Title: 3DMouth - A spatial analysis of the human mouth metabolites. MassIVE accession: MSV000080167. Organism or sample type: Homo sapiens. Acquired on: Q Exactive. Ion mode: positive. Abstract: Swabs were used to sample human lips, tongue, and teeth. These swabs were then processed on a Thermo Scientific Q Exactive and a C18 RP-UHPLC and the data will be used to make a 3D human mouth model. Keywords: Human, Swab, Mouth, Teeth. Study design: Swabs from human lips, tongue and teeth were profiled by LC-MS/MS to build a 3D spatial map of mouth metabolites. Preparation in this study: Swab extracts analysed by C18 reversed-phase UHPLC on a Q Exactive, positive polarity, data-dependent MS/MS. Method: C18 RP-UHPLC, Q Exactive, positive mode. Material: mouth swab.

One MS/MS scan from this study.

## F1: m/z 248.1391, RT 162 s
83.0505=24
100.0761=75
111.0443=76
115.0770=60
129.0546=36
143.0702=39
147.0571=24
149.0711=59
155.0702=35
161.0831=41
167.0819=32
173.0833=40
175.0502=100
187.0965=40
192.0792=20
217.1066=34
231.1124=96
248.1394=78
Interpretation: Best ion formula, uncertain: C13H18N3O2+. Estimated probability 0.83.
Fragment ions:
m/z 83.0505 C5H7O+
m/z 100.0761 C5H10NO+
m/z 111.0443 C6H7O2+
m/z 115.0770 C6H11O2+
m/z 149.0711 C8H9N2O+ (loss of C5H9NO)
m/z 167.0819 C8H11N2O2+ (loss of C5H7N)
m/z 175.0502 C9H7N2O2+ (loss of C4H11N)
m/z 231.1124 C13H15N2O2+ (loss of NH3)
m/z 248.1394 precursor
